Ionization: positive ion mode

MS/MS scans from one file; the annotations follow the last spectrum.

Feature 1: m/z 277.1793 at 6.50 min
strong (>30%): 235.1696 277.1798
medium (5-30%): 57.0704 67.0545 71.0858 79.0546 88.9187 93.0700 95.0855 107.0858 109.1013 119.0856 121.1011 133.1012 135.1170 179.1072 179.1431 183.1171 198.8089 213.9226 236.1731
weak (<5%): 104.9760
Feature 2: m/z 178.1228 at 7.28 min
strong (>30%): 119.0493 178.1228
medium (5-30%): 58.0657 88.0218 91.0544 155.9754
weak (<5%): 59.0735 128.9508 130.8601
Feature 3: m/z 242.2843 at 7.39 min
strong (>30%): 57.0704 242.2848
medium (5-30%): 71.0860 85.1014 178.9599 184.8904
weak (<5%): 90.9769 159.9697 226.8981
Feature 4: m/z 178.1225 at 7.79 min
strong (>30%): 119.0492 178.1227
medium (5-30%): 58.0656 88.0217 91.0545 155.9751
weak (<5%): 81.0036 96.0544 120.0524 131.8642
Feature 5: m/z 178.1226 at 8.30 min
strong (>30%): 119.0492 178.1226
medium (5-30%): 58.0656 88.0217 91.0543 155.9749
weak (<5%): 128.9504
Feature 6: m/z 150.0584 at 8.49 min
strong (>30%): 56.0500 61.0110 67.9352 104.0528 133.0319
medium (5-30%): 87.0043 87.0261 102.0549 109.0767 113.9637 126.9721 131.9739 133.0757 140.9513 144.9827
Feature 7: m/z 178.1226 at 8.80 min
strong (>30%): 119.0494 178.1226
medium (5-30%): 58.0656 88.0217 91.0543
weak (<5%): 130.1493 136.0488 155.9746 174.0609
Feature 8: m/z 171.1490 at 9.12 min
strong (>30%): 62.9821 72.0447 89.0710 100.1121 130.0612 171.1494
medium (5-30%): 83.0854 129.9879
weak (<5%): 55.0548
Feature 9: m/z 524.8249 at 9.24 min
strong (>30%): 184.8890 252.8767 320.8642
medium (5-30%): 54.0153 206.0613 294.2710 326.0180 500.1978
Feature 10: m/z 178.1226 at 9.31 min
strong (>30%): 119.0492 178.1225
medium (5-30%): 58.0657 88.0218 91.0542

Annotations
1 (277.1793): The ion is C17H25O3+.
Structure candidates for C17H24O3 [M+H]+, most likely first: CC(=O)OC(=O)C(C)=CCCC1(C)C2CC=C(C)C1C2, p=0.10; (3-formyl-7,11-dimethyldodeca-1,3,6,10-tetraenyl) acetate, CC(=O)OC=CC(C=O)=CCC=C(C)CCC=C(C)C, p=0.10; Onchidal, C=C1CCCC(C)(C)C1CC=C(C=O)C=COC(C)=O, p=0.09; something else, p=0.71
Peaks: 277.1798 = C17H25O3+ (precursor); 235.1696 = C15H23O2+ (loss of C2H2O); 183.1171 = C14H15+ (loss of C3H10O3); 179.1431 = C12H19O+ (loss of C5H6O2); 179.1072 = C11H15O2+ (loss of C6H10O); 135.1170 = C10H15+; 133.1012 = C10H13+; 121.1011 = C9H13+; 119.0856 = C9H11+; 109.1013 = C8H13+; 107.0858 = C8H11+; 95.0855 = C7H11+; 93.0700 = C7H9+; 79.0546 = C6H7+; 71.0858 = C5H11+; 67.0545 = C5H7+; 57.0704 = C4H9+
2 (178.1228): The ion is C11H16NO+. Confidence 1.00.
Structure candidates for C11H16NO [M]+, most likely first: trimethyl(phenacyl)azanium, C[N+](C)(C)CC(=O)c1ccccc1, p=0.23; (3-formylphenyl)methyl-trimethylazanium, C[N+](C)(C)Cc1cccc(C=O)c1, p=0.18; (2-formylphenyl)methyl-trimethylazanium, C[N+](C)(C)Cc1ccccc1C=O, p=0.17; (4-formylphenyl)methyl-trimethylazanium, C[N+](C)(C)Cc1ccc(C=O)cc1, p=0.04; something else, p=0.38
Peaks: 178.1228 = C11H16NO+ (precursor); 119.0493 = C8H7O+ (loss of C3H9N); 91.0544 = C7H7+ (loss of C4H9NO); 58.0657 = C3H8N+
3 (242.2843): The ion is C16H36N+.
Peaks: 242.2848 = C16H36N+ (precursor); 85.1014 = C6H13+; 71.0860 = C5H11+; 57.0704 = C4H9+
4 (178.1225): The ion is C11H16NO+.
Structure candidates for C11H16NO [M]+, most likely first: trimethyl(phenacyl)azanium, C[N+](C)(C)CC(=O)c1ccccc1, p=0.22; (2-formylphenyl)methyl-trimethylazanium, C[N+](C)(C)Cc1ccccc1C=O, p=0.14; (3-formylphenyl)methyl-trimethylazanium, C[N+](C)(C)Cc1cccc(C=O)c1, p=0.10; (4-formylphenyl)methyl-trimethylazanium, C[N+](C)(C)Cc1ccc(C=O)cc1, p=0.03; something else, p=0.51
Peaks: 178.1227 = C11H16NO+ (precursor); 119.0492 = C8H7O+ (loss of C3H9N); 91.0545 = C7H7+ (loss of C4H9NO); 58.0656 = C3H8N+
5 (178.1226): The ion is C11H16NO+. Confidence 1.00.
Structure candidates for C11H16NO [M]+, most likely first: (3-formylphenyl)methyl-trimethylazanium, C[N+](C)(C)Cc1cccc(C=O)c1, p=0.34; (2-formylphenyl)methyl-trimethylazanium, C[N+](C)(C)Cc1ccccc1C=O, p=0.27; trimethyl(phenacyl)azanium, C[N+](C)(C)CC(=O)c1ccccc1, p=0.16; (4-formylphenyl)methyl-trimethylazanium, C[N+](C)(C)Cc1ccc(C=O)cc1, p=0.04; something else, p=0.19
Peaks: 178.1226 = C11H16NO+ (precursor); 119.0492 = C8H7O+ (loss of C3H9N); 91.0543 = C7H7+ (loss of C4H9NO); 58.0656 = C3H8N+
6 (150.0584): Formula C5H11NO2S, ion [M+H]+. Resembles Methionine (CSCCC(N)C(=O)O) but not peak for peak; possibly an isomer.
Peaks: 133.0319 = C5H9O2S+ (loss of NH3); 104.0528 = C4H10NS+ (loss of CH2O2); 102.0549 = C4H8NO2+ (loss of CH4S); 87.0261 = C4H7S+ (loss of CH5NO2); 61.0110 = C2H5S+ (loss of C3H7NO2); 56.0500 = C3H6N+ (loss of C2H6O2S)
7 (178.1226): The ion is C11H16NO+. Confidence 1.00.
Structure candidates for C11H16NO [M]+, most likely first: (3-formylphenyl)methyl-trimethylazanium, C[N+](C)(C)Cc1cccc(C=O)c1, p=0.34; (2-formylphenyl)methyl-trimethylazanium, C[N+](C)(C)Cc1ccccc1C=O, p=0.27; trimethyl(phenacyl)azanium, C[N+](C)(C)CC(=O)c1ccccc1, p=0.16; (4-formylphenyl)methyl-trimethylazanium, C[N+](C)(C)Cc1ccc(C=O)cc1, p=0.04; something else, p=0.19
Peaks: 178.1226 = C11H16NO+ (precursor); 119.0494 = C8H7O+ (loss of C3H9N); 91.0543 = C7H7+ (loss of C4H9NO); 58.0656 = C3H8N+
8 (171.1490): Likely formula C9H18N2O ([M+H]+, ion C9H19N2O+).
Peaks: 171.1494 = C9H19N2O+ (precursor); 100.1121 = C6H14N+ (loss of C3H5NO); 89.0710 = C3H9N2O+ (loss of C6H10); 83.0854 = C6H11+ (loss of C3H8N2O); 72.0447 = C3H6NO+ (loss of C6H13N); 55.0548 = C4H7+
9 (524.8249): Not annotated.
10 (178.1226): The ion is C11H16NO+. Confidence 1.00.
Structure candidates for C11H16NO [M]+, most likely first: (3-formylphenyl)methyl-trimethylazanium, C[N+](C)(C)Cc1cccc(C=O)c1, p=0.34; (2-formylphenyl)methyl-trimethylazanium, C[N+](C)(C)Cc1ccccc1C=O, p=0.27; trimethyl(phenacyl)azanium, C[N+](C)(C)CC(=O)c1ccccc1, p=0.16; (4-formylphenyl)methyl-trimethylazanium, C[N+](C)(C)Cc1ccc(C=O)cc1, p=0.04; something else, p=0.19
Peaks: 178.1225 = C11H16NO+ (precursor); 119.0492 = C8H7O+ (loss of C3H9N); 91.0542 = C7H7+ (loss of C4H9NO); 58.0657 = C3H8N+
